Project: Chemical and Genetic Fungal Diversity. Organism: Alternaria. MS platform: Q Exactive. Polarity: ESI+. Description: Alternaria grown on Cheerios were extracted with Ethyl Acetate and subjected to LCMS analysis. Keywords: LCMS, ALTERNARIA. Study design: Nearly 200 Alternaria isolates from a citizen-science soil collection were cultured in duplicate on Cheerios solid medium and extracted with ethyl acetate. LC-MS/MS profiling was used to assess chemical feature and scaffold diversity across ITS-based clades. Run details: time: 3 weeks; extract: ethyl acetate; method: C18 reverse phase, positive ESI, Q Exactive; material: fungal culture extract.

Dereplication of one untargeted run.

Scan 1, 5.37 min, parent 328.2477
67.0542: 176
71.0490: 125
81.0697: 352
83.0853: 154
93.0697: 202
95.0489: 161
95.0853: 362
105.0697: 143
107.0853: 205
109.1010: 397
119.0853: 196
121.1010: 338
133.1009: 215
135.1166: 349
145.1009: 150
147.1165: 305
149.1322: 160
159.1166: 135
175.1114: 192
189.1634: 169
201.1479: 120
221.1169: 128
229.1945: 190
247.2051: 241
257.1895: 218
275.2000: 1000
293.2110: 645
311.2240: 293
Ion formula C18H34NO4+; adduct and structure open. (p = 1.00).
Fragment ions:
- m/z 67.0542 C5H7+
- m/z 71.0490 C4H7O+
- m/z 81.0697 C6H9+
- m/z 83.0853 C6H11+
- m/z 93.0697 C7H9+
- m/z 95.0489 C6H7O+
- m/z 95.0853 C7H11+
- m/z 105.0697 C8H9+
- m/z 107.0853 C8H11+
- m/z 109.1010 C8H13+
- m/z 119.0853 C9H11+
- m/z 133.1009 C10H13+
- m/z 135.1166 C10H15+
- m/z 145.1009 C11H13+
- m/z 147.1165 C11H15+
- m/z 149.1322 C11H17+
- m/z 159.1166 C12H15+
- m/z 175.1114 C12H15O+
- m/z 201.1479 C11H21O3+
- m/z 229.1945 C17H25+ (loss of CH9NO4)
- m/z 247.2051 C17H27O+ (loss of CH7NO3)
- m/z 257.1895 C18H25O+ (loss of H9NO3)
- m/z 275.2000 C18H27O2+ (loss of 2 H2O + NH3)
- m/z 293.2110 C18H29O3+ (loss of H2O + NH3)

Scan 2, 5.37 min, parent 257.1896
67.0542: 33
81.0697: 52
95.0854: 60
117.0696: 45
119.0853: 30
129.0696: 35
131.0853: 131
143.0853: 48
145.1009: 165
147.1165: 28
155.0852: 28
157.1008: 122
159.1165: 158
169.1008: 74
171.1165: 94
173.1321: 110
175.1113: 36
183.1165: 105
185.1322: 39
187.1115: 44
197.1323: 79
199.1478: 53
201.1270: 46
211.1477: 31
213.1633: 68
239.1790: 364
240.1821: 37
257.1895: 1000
Ion formula C18H25O+; adduct and structure open. (p = 1.00).
Fragment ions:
- m/z 67.0542 C5H7+
- m/z 81.0697 C6H9+
- m/z 95.0854 C7H11+
- m/z 117.0696 C9H9+
- m/z 119.0853 C9H11+
- m/z 129.0696 C10H9+
- m/z 131.0853 C10H11+
- m/z 143.0853 C11H11+
- m/z 145.1009 C11H13+
- m/z 147.1165 C11H15+
- m/z 155.0852 C12H11+
- m/z 157.1008 C12H13+
- m/z 159.1165 C12H15+ (loss of C6H10O)
- m/z 169.1008 C13H13+ (loss of C5H12O)
- m/z 171.1165 C13H15+ (loss of C5H10O)
- m/z 173.1321 C13H17+ (loss of C5H8O)
- m/z 175.1113 C12H15O+ (loss of C6H10)
- m/z 183.1165 C14H15+ (loss of C4H10O)
- m/z 185.1322 C14H17+ (loss of C4H8O)
- m/z 187.1115 C13H15O+ (loss of C5H10)
- m/z 197.1323 C15H17+ (loss of C3H8O)
- m/z 199.1478 C15H19+ (loss of C3H6O)
- m/z 201.1270 C14H17O+ (loss of C4H8)
- m/z 211.1477 C16H19+ (loss of C2H6O)
- m/z 213.1633 C16H21+ (loss of C2H4O)
- m/z 239.1790 C18H23+ (loss of H2O)
- m/z 257.1895 precursor

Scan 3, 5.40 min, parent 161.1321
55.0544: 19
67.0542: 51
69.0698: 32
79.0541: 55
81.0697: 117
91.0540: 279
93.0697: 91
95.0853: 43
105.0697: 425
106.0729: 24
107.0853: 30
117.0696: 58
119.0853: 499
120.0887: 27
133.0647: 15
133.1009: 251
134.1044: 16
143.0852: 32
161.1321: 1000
Ion formula C12H17+; adduct and structure open. (p = 0.99).
Fragment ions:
- m/z 67.0542 C5H7+ (loss of C7H10)
- m/z 69.0698 C5H9+ (loss of C7H8)
- m/z 79.0541 C6H7+ (loss of C6H10)
- m/z 81.0697 C6H9+ (loss of C6H8)
- m/z 91.0540 C7H7+ (loss of C5H10)
- m/z 93.0697 C7H9+ (loss of C5H8)
- m/z 95.0853 C7H11+ (loss of C5H6)
- m/z 105.0697 C8H9+ (loss of C4H8)
- m/z 107.0853 C8H11+ (loss of C4H6)
- m/z 117.0696 C9H9+ (loss of C3H8)
- m/z 119.0853 C9H11+ (loss of C3H6)
- m/z 133.1009 C10H13+ (loss of C2H4)
- m/z 161.1321 precursor

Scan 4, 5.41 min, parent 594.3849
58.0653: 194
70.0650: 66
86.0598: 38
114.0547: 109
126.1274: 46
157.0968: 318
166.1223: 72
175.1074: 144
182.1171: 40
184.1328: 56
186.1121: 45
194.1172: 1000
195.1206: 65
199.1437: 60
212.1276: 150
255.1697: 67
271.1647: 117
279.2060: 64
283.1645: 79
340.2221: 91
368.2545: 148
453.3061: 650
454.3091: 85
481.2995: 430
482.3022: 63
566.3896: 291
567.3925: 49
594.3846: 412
Likely formula C30H51N5O7 ([M+H]+, ion C30H52N5O7+). Likely class: Peptidomimetics. (p = 1.00).
Chance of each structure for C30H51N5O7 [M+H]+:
- 0.11 Destruxin B, CCC(C)C1N=C(O)C2CCCN2C(=O)C(CC(C)C)OC(=O)CCN=C(O)C(C)N(C)C(=O)C(C(C)C)N(C)C1=O
- 0.04 Bursaphelocide-B, CCC(C)C1N=C(O)C2CCCN2C(=O)C(C(C)CC)OC(=O)CCN=C(O)C(C)N(C)C(=O)C(C(C)C)N(C)C1=O
- 0.85 none of these
Fragment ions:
- m/z 58.0653 C3H8N+
- m/z 70.0650 C4H8N+
- m/z 114.0547 C5H8NO2+
- m/z 126.1274 C8H16N+
- m/z 157.0968 C7H13N2O2+
- m/z 166.1223 C10H16NO+
- m/z 175.1074 C7H15N2O3+
- m/z 182.1171 C10H16NO2+
- m/z 184.1328 C10H18NO2+
- m/z 186.1121 C9H16NO3+
- m/z 194.1172 C11H16NO2+
- m/z 199.1437 C10H19N2O2+
- m/z 212.1276 C11H18NO3+
- m/z 255.1697 C13H23N2O3+
- m/z 271.1647 C13H23N2O4+
- m/z 279.2060 C16H27N2O2+
- m/z 283.1645 C14H23N2O4+
- m/z 340.2221 C17H30N3O4+
- m/z 368.2545 C19H34N3O4+
- m/z 453.3061 C23H41N4O5+
- m/z 481.2995 C24H41N4O6+
- m/z 566.3896 C29H52N5O6+ (loss of CO)
- m/z 594.3846 precursor

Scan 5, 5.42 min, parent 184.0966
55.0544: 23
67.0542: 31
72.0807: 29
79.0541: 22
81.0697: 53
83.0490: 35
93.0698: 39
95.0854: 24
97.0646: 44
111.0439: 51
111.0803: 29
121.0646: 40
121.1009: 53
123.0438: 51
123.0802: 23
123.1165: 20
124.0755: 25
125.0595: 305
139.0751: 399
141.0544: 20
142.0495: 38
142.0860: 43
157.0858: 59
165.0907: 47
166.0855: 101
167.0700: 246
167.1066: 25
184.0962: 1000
Ion formula C9H14NO3+; adduct and structure open. (p = 1.00).
Fragment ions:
- m/z 55.0544 C4H7+
- m/z 67.0542 C5H7+
- m/z 72.0807 C4H10N+
- m/z 79.0541 C6H7+
- m/z 81.0697 C6H9+
- m/z 83.0490 C5H7O+
- m/z 93.0698 C7H9+ (loss of C2H5NO3)
- m/z 95.0854 C7H11+ (loss of C2H3NO3)
- m/z 97.0646 C6H9O+ (loss of C3H5NO2)
- m/z 111.0439 C6H7O2+ (loss of C3H7NO)
- m/z 111.0803 C7H11O+ (loss of C2H3NO2)
- m/z 121.0646 C8H9O+ (loss of CH5NO2)
- m/z 123.0438 C7H7O2+ (loss of C2H7NO)
- m/z 123.0802 C8H11O+ (loss of CH3NO2)
- m/z 124.0755 C7H10NO+ (loss of C2H4O2)
- m/z 125.0595 C7H9O2+ (loss of C2H5NO)
- m/z 139.0751 C8H11O2+ (loss of CH3NO)
- m/z 141.0544 C7H9O3+ (loss of C2H5N)
- m/z 142.0495 C6H8NO3+ (loss of C3H6)
- m/z 142.0860 C7H12NO2+ (loss of C2H2O)
- m/z 157.0858 C8H13O3+ (loss of HCN)
- m/z 166.0855 C9H12NO2+ (loss of H2O)
- m/z 167.0700 C9H11O3+ (loss of NH3)
- m/z 184.0962 precursor

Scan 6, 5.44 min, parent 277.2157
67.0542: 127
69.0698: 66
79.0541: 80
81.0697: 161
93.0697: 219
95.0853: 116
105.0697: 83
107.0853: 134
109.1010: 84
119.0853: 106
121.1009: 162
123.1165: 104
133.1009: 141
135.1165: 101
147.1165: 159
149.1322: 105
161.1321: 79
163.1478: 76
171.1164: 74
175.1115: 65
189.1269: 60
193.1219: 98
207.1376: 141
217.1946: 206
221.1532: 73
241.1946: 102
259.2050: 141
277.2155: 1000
Ion formula C18H29O2+; adduct and structure open. Likely class: Fatty Acyls. (p = 1.00).
Fragment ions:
- m/z 67.0542 C5H7+
- m/z 69.0698 C5H9+
- m/z 79.0541 C6H7+
- m/z 81.0697 C6H9+
- m/z 93.0697 C7H9+
- m/z 95.0853 C7H11+
- m/z 105.0697 C8H9+
- m/z 107.0853 C8H11+
- m/z 109.1010 C8H13+
- m/z 119.0853 C9H11+
- m/z 123.1165 C9H15+
- m/z 133.1009 C10H13+
- m/z 135.1165 C10H15+
- m/z 147.1165 C11H15+
- m/z 149.1322 C11H17+
- m/z 161.1321 C12H17+
- m/z 163.1478 C12H19+
- m/z 175.1115 C12H15O+
- m/z 189.1269 C13H17O+ (loss of C5H12O)
- m/z 193.1219 C12H17O2+ (loss of C6H12)
- m/z 207.1376 C13H19O2+ (loss of C5H10)
- m/z 217.1946 C16H25+ (loss of C2H4O2)
- m/z 221.1532 C14H21O2+ (loss of C4H8)
- m/z 241.1946 C18H25+ (loss of 2 H2O)
- m/z 259.2050 C18H27O+ (loss of H2O)
- m/z 277.2155 precursor

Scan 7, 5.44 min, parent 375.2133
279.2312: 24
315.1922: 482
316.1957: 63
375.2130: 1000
Likely formula C20H32O5 ([M+Na]+, ion C20H32NaO5+). (p = 0.96).
Fragment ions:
- m/z 279.2312 C18H31O2+ (loss of C2HNaO3)
- m/z 315.1922 C18H28NaO3+ (loss of C2H4O2)
- m/z 375.2130 precursor

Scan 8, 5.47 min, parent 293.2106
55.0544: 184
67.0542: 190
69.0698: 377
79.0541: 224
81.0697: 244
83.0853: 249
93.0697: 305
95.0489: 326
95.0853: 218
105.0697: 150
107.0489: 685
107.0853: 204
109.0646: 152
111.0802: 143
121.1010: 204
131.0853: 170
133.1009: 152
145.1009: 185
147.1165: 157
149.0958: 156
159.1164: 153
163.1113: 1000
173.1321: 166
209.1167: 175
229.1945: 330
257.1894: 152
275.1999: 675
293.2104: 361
Ion formula C18H29O3+; adduct and structure open. Likely class: Fatty Acyls. (p = 1.00).
Fragment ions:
- m/z 55.0544 C4H7+
- m/z 67.0542 C5H7+
- m/z 69.0698 C5H9+
- m/z 79.0541 C6H7+
- m/z 81.0697 C6H9+
- m/z 83.0853 C6H11+
- m/z 93.0697 C7H9+
- m/z 95.0489 C6H7O+
- m/z 95.0853 C7H11+
- m/z 105.0697 C8H9+
- m/z 107.0489 C7H7O+
- m/z 107.0853 C8H11+
- m/z 109.0646 C7H9O+
- m/z 111.0802 C7H11O+
- m/z 131.0853 C10H11+
- m/z 133.1009 C10H13+
- m/z 145.1009 C11H13+
- m/z 147.1165 C11H15+
- m/z 149.0958 C10H13O+
- m/z 159.1164 C12H15+
- m/z 163.1113 C11H15O+
- m/z 173.1321 C13H17+
- m/z 209.1167 C12H17O3+ (loss of C6H12)
- m/z 229.1945 C17H25+ (loss of CH2O2 + H2O)
- m/z 257.1894 C18H25O+ (loss of 2 H2O)
- m/z 275.1999 C18H27O2+ (loss of H2O)
- m/z 293.2104 precursor
